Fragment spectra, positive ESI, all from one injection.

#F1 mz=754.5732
peakList = [(44.0491, 4, "C2H6N+"), (57.0327, 6, "C3H5O+"), (57.0695, 7, "C4H9+"), (69.0302, 5), (71.0856, 7, "C5H11+"), (133.1007, 7, "C10H13+"), (135.1147, 5), (177.1639, 5, "C13H21+"), (184.0666, 9), (325.2436, 5), (337.2747, 4, "C21H37O3+"), (361.2769, 9), (362.2757, 8), (363.2857, 20), (392.2914, 8, "C20H43NO4P+"), (571.5178, 5), (613.5513, 100, "C41H73O3+"), (754.5805, 26, "C43H81NO7P+ precursor")]
Assignment: Composition C43H81NO7P+; not identified further. Class: Glycerophospholipids. Retention 6.8 min.

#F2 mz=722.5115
peakList = [(44.0491, 12, "C2H6N+"), (129.0559, 11), (171.0954, 7), (171.1355, 7), (184.0730, 15, "C5H15NO4P+"), (185.1162, 7, "C10H17O3+"), (189.1615, 8), (211.1485, 8, "C16H19+"), (328.2578, 7), (330.2818, 8), (359.2572, 100, "C23H35O3+"), (361.2751, 15, "C23H37O3+"), (364.2628, 40), (438.2897, 11, "C25H43O4P+•"), (482.2666, 7, "C25H41NO6P+"), (581.4918, 12, "C39H65O3+"), (582.4039, 7), (722.5103, 17, "C41H73NO7P+ precursor")]
Assignment: Composition C41H73NO7P+; not identified further. Class: Glycerophospholipids. Retention 6.5 min.

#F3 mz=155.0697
peakList = [(42.0337, 8), (53.0394, 26, "C4H5+"), (79.0532, 11, "C6H7+ (C2H4O3 lost)"), (81.0702, 100, "C6H9+ (C2H2O3 lost)"), (81.1028, 6), (85.0763, 22), (109.0674, 11), (112.0871, 19)]
Assignment: Composition C8H11O3+; not identified further. Retention 11.8 min.
Possible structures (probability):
1,4-Cyclohexanedicarboxylic acid, O=C(O)C1CCC(C(=O)O)CC1 as [M+H-H2O]+ 0.30
formyl 3-cyclopropyl-2-methylprop-2-enoate, CC(=CC1CC1)C(=O)OC=O as [M+H]+ 0.08
Terrein, CCCC1CC(=O)C(=O)C1=O as [M+H]+ 0.07
other 0.55

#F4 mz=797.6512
peakList = [(184.0736, 100, "C5H15NO4P+"), (738.5583, 7), (797.6528, 56, "C46H90N2O6P+ precursor")]
Assignment: Composition C46H90N2O6P+; not identified further. Class: Sphingolipids. Retention 9.1 min.

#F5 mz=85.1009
peakList = [(41.0392, 100, "C3H5+ (C3H8 lost)"), (42.0340, 6), (43.0194, 16), (43.0545, 74, "C3H7+ (C3H6 lost)"), (44.9947, 13), (55.0540, 17, "C4H7+ (C2H6 lost)")]
Assignment: Composition C6H13+; not identified further. Retention 9.5 min.

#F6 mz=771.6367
peakList = [(184.0731, 100, "C5H15NO4P+"), (543.4865, 4), (771.6373, 33, "C44H88N2O6P+ precursor")]
Assignment: Level 3: SM 39:2;O2 | C44H87N2O6P | [M+H]+. Sum composition; the individual chains are not resolved. Retention 9.3 min.

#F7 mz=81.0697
peakList = [(41.0392, 87, "C3H5+ (C3H4 lost)"), (53.0393, 100, "C4H5+ (C2H4 lost)"), (55.0530, 8), (65.0379, 4), (66.0467, 14), (77.0396, 12), (79.0545, 73), (81.0706, 39, "C6H9+ precursor")]
Assignment: Tentative composition C6H9+. Retention 9.0 min.

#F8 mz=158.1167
peakList = [(58.0649, 12, "C3H8N+"), (72.0442, 4, "C3H6NO+ (C5H10O lost)"), (72.0819, 3), (84.0826, 1), (87.0427, 1), (95.0493, 8, "C6H7O+ (C2H9NO lost)"), (98.0898, 7), (102.0547, 5, "C4H8NO2+ (C4H8 lost)"), (112.1113, 12, "C7H14N+ (CH2O2 lost)"), (158.1172, 100, "C8H16NO2+ precursor")]
Assignment: Likely formula C8H15NO2 ([M+H]+, ion C8H16NO2+). Retention 13.0 min.

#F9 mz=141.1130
peakList = [(42.0347, 98, "C2H4N+ (C4H9N3 lost)"), (44.0501, 97, "C2H6N+ (C4H7N3 lost)"), (58.0647, 11, "C3H8N+ (C3H5N3 lost)"), (69.0446, 8, "C3H5N2+ (C3H8N2 lost)"), (71.0617, 46), (83.0621, 12), (85.0758, 100, "C4H9N2+ (C2H4N2 lost)"), (85.1036, 7), (98.0704, 18, "C4H8N3+ (C2H5N lost)"), (112.0877, 48, "C5H10N3+ (CH3N lost)")]
Assignment: [M+H]+ of Methenamine (C6H12N4); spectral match. C1N2CN3CN1CN(C2)C3. Compound class: Triazinanes. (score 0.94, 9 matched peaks). Retention 9.3 min.

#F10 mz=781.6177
peakList = [(157.0970, 3), (184.0731, 88), (185.0666, 5), (262.0507, 9), (417.0923, 3), (597.5468, 3), (598.5541, 6), (699.0298, 3), (722.5448, 20, "C40H78NNaO6P+ (C3H9N lost)"), (723.5466, 3), (781.6190, 100, "C43H87N2NaO6P+ precursor")]
Assignment: Composition C43H87N2NaO6P+; not identified further. Class: Sphingolipids. Retention 9.2 min.

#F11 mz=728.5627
peakList = [(44.0501, 6, "C2H6N+"), (81.0690, 5, "C6H9+"), (93.0676, 3), (101.0793, 3), (134.1169, 3), (184.0739, 100, "C5H15NO4P+"), (185.0778, 8), (220.1786, 4), (337.2748, 55, "C21H37O3+"), (338.2817, 4, "C17H41NO3P+"), (339.2904, 17, "C21H39O3+"), (390.2758, 10, "C20H41NO4P+"), (392.2933, 23), (460.2788, 4), (587.5324, 11), (710.4283, 3)]
Assignment: Composition C41H79NO7P+; not identified further. Class: Glycerophospholipids. Retention 6.1 min.

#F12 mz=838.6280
peakList = [(40.9630, 1), (86.0962, 5, "C5H12N+"), (162.9533, 4), (184.0732, 3), (319.3511, 1), (502.6108, 1), (648.1263, 1), (655.5646, 1), (754.5290, 1), (755.4784, 1), (770.5375, 1), (778.5462, 2), (779.5518, 19, "C43H81NaO8P+ (C3H9N lost)"), (780.4398, 1), (780.5583, 3), (820.6016, 1), (838.6251, 100, "C46H90NNaO8P+ precursor")]
Assignment: Lipid PC 38:1 (C46H90NO8P, [M+Na]+); chains and positions are not fixed. Retention 10.3 min.

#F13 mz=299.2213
peakList = [(43.0545, 20, "C3H7+"), (57.0694, 44, "C4H9+"), (71.0852, 68, "C5H11+"), (72.0899, 6), (79.0532, 17, "C6H7+"), (81.0702, 100, "C6H9+"), (85.0287, 4, "C4H5O2+"), (85.1028, 20), (99.0771, 10), (109.0217, 8), (109.0643, 63, "C7H9O+"), (127.0751, 43, "C7H11O2+"), (127.0935, 29), (133.0858, 9), (155.0705, 72, "C8H11O3+"), (199.1302, 7)]
Assignment: Likely formula C17H30O4 ([M+H]+, ion C17H31O4+). Retention 6.7 min.
Possible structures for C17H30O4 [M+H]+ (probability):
2-(7-methyloctoxycarbonyl)cyclohexane-1-carboxylic acid, CC(C)CCCCCCOC(=O)C1CCCCC1C(=O)O (in silico) 0.07
Mono-isononyl-cyclohexane-1,2-dicarboxylate, CCCCC(C)CCCOC(=O)C1CCCCC1C(=O)O 0.05
other 0.88

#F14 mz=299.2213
peakList = [(41.0391, 8, "C3H5+"), (43.0539, 16, "C3H7+"), (44.0570, 7), (57.0692, 9, "C4H9+"), (57.0855, 4), (71.0848, 100, "C5H11+"), (79.0542, 3), (81.0688, 77, "C6H9+"), (85.1013, 16, "C6H13+"), (109.0629, 42), (111.1094, 8), (127.0744, 48, "C7H11O2+"), (155.0688, 71), (156.0612, 10), (205.1503, 8), (254.0989, 8), (299.2253, 5)]
Assignment: Likely formula C17H30O4 ([M+H]+, ion C17H31O4+). Retention 7.4 min.
Possible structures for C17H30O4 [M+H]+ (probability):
2-(7-methyloctoxycarbonyl)cyclohexane-1-carboxylic acid, CC(C)CCCCCCOC(=O)C1CCCCC1C(=O)O (in silico) 0.07
Mono-isononyl-cyclohexane-1,2-dicarboxylate, CCCCC(C)CCCOC(=O)C1CCCCC1C(=O)O 0.05
other 0.88

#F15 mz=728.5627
peakList = [(44.0490, 6, "C2H6N+"), (86.0900, 4), (123.0682, 4), (184.0735, 100, "C5H15NO4P+"), (185.0775, 6), (307.2996, 5, "C21H39O+"), (321.2448, 4), (327.2947, 5), (337.2738, 82, "C21H37O3+"), (339.2893, 7, "C21H39O3+"), (368.1701, 5), (390.2711, 5), (392.2945, 32), (460.2826, 4, "C23H43NO6P+"), (587.5402, 63, "C39H71O3+"), (669.5009, 5), (710.5604, 12), (728.5667, 28, "C41H79NO7P+ precursor")]
Assignment: Composition C41H79NO7P+; not identified further. Class: Glycerophospholipids. Retention 7.2 min.

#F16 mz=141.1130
peakList = [(42.0328, 100, "C2H4N+ (C4H9N3 lost)"), (44.0488, 17, "C2H6N+ (C4H7N3 lost)"), (85.0734, 14), (112.0856, 13), (141.1113, 8)]
Assignment: Likely formula C6H12N4 ([M+H]+, ion C6H13N4+). Retention 12.2 min.
Possible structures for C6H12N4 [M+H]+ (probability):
Methenamine, C1N2CN3CN1CN(C2)C3 0.30
1,3,5,7-tetrazatricyclo[5.1.1.13,5]decane, C1N2CN1CN1CN(C1)C2 0.17
other 0.53

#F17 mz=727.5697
peakList = [(41.0387, 3), (72.0901, 4), (114.0935, 4), (184.0735, 100, "C5H15NO4P+"), (184.1343, 3), (337.2740, 12, "C21H37O3+"), (338.2770, 4), (362.2677, 3), (363.2877, 8), (364.3409, 3), (390.2769, 9), (586.5243, 10), (668.4942, 9), (709.5573, 3), (727.5732, 40, "C41H80N2O6P+ precursor")]
Assignment: Lipid: SM 36:3;O2 (C41H79N2O6P, [M+H]+). Retention 6.1 min.

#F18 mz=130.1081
peakList = [(43.0293, 12), (46.0643, 7, "C2H8N+ (C2H4N4 lost)"), (55.0288, 4), (55.0534, 4), (56.0492, 5), (57.0701, 16), (60.0555, 42), (68.0240, 5), (71.0607, 100, "C3H7N2+ (CH5N3 lost)"), (74.0956, 5), (77.0395, 3), (85.0511, 24), (88.0864, 7, "C3H10N3+ (CH2N2 lost)"), (113.0803, 6)]
Assignment: Likely formula C4H11N5 ([M+H]+, ion C4H12N5+). Class: Organonitrogen compounds. Retention 6.3 min.

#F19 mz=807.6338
peakList = [(184.0724, 93), (624.5669, 4), (748.5587, 17, "C42H80NNaO6P+ (C3H9N lost)"), (789.6171, 3), (807.6320, 100, "C45H89N2NaO6P+ precursor")]
Assignment: Composition C45H89N2NaO6P+; not identified further. Class: Sphingolipids. This ion alone may not settle the call. Retention 10.2 min.

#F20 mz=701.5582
peakList = [(104.1054, 12), (125.0001, 3), (184.0735, 100, "C5H15NO4P+"), (475.2193, 9), (534.2974, 73), (642.4088, 4), (701.5608, 24, "C39H78N2O6P+ precursor")]
Assignment: Level 3: SM 34:2;O2 | C39H77N2O6P | [M+H]+. Sum composition; the individual chains are not resolved. Retention 11.6 min.

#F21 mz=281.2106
peakList = [(43.0550, 100, "C3H7+"), (57.0701, 64, "C4H9+"), (71.0862, 94, "C5H11+"), (79.0538, 15, "C6H7+"), (81.0699, 67, "C6H9+"), (85.1016, 22, "C6H13+"), (99.0776, 10), (109.0644, 45, "C7H9O+"), (112.8956, 42), (155.0687, 14)]
Assignment: Composition C17H29O3+; not identified further. Retention 11.9 min.

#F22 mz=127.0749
peakList = [(41.0388, 18, "C3H5+ (C4H6O2 lost)"), (43.0542, 8, "C3H7+ (C4H4O2 lost)"), (67.0549, 5, "C5H7+ (C2H4O2 lost)"), (77.0366, 4), (79.0539, 25, "C6H7+ (CH4O2 lost)"), (81.0700, 100, "C6H9+ (CH2O2 lost)"), (99.0251, 3)]
Assignment: Likely formula C7H10O2 ([M+H]+, ion C7H11O2+). Retention 6.3 min.

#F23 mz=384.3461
peakList = [(59.0501, 32, "C3H7O+"), (69.0706, 76, "C5H9+"), (71.0857, 33, "C5H11+"), (83.0855, 60, "C6H11+"), (90.0916, 23, "C4H12NO+"), (97.0987, 21), (102.0890, 23), (109.1019, 32, "C8H13+"), (123.1165, 23, "C9H15+"), (125.1243, 28), (125.1326, 26, "C9H17+"), (135.1184, 24), (149.1282, 33), (163.1446, 31), (170.1548, 51, "C10H20NO+"), (247.2403, 27), (303.3023, 33), (338.3419, 100, "C22H44NO+ (CH2O2 lost)")]
Assignment: Likely formula C23H45NO3 ([M+H]+, ion C23H46NO3+). Retention 8.7 min.

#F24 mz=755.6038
peakList = [(73.0623, 8), (184.0733, 100, "C5H15NO4P+"), (185.0757, 9), (189.1071, 4), (357.3447, 5), (572.5369, 3), (696.5244, 12), (755.6044, 47, "C43H84N2O6P+ precursor")]
Assignment: Lipid: SM 38:3;O2 (C43H83N2O6P, [M+H]+). Retention 9.4 min.

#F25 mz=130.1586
peakList = [(43.0537, 27, "C3H7+ (C5H13N lost)"), (43.0669, 6), (56.0485, 23), (57.0440, 47), (57.0693, 100, "C4H9+ (C4H11N lost)"), (70.0287, 20), (72.0814, 7, "C4H10N+ (C4H10 lost)"), (74.0956, 20, "C4H12N+ (C4H8 lost)"), (84.0439, 55), (84.0620, 8), (130.1562, 30)]
Assignment: Composition C8H20N+; not identified further. Class: Organonitrogen compounds. Retention 8.4 min.

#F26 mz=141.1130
peakList = [(42.0338, 100, "C2H4N+ (C4H9N3 lost)"), (43.0175, 6), (82.0665, 12), (85.0758, 28, "C4H9N2+ (C2H4N2 lost)"), (98.0696, 11), (112.0875, 74, "C5H10N3+ (CH3N lost)"), (141.1127, 9, "C6H13N4+ precursor")]
Assignment: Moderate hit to Methenamine, N12CN3CN(C1)CN(C3)C2; C6H12N4 as [M+H]+. The formula is firmer than the structure. Class: Organoheterocyclic compounds / Triazinanes. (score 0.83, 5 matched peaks). Retention 9.0 min.

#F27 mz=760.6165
peakList = [(184.0728, 100, "C5H15NO4P+"), (185.0753, 10)]
Assignment: Level 3: PC O-35:1 | C43H86NO7P | [M+H]+. Retention 6.4 min.

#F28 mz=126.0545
peakList = [(41.0383, 49, "C3H5+ (C3H3NO2 lost)"), (43.0174, 8, "C2H3O+ (C4H5NO lost)"), (54.0349, 10, "C3H4N+ (C3H4O2 lost)"), (55.0550, 21, "C4H7+ (C2HNO2 lost)"), (56.0495, 20, "C3H6N+ (C3H2O2 lost)"), (70.0306, 21), (81.0328, 30, "C5H5O+ (CH3NO lost)"), (81.0710, 21), (83.0597, 19), (84.0444, 100, "C4H6NO+ (C2H2O lost)"), (84.0858, 4), (96.0461, 11), (98.0588, 11), (108.0438, 28, "C6H6NO+ (H2O lost)")]
Assignment: Likely formula C6H7NO2 ([M+H]+, ion C6H8NO2+). Retention 14.4 min.
Possible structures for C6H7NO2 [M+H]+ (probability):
N-Ethylmaleimide, CCN1C(=O)C=CC1=O 0.36
4-hydroxy-1,3-dihydroazepin-2-one, O=C1CC(O)=CC=CN1 0.04
2-hydroxy-1-azabicyclo[3.2.0]hept-2-en-7-one, O=C1CC2CC=C(O)N12 0.03
other 0.57

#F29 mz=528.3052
peakList = [(44.0497, 62, "C2H6N+"), (45.0539, 37), (62.0621, 21), (87.0448, 31, "C4H7O2+"), (109.0954, 28), (115.0268, 18), (124.0147, 20, "C2H7NO3P+"), (143.0215, 18, "C5H5NO4+•"), (205.1220, 36, "C13H17O2+"), (287.1982, 19), (289.2072, 37), (295.2419, 22, "C22H31+"), (387.2895, 72, "C25H39O3+"), (438.9664, 21), (447.1957, 19), (465.2393, 100, "C25H38O6P+ (C2H9NO lost)"), (510.2859, 26), (510.3061, 18)]
Assignment: Formula only (level 4): ion C27H47NO7P+; adduct uncertain. Retention 14.3 min.

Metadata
Species: Homo sapiens
MS platform: 6545 Q-TOF LC/MS
Dose: 10 uL injection
Gradient duration: 120 min
Study: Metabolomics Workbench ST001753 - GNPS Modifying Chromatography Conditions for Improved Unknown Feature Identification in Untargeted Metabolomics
Tags: GNPS
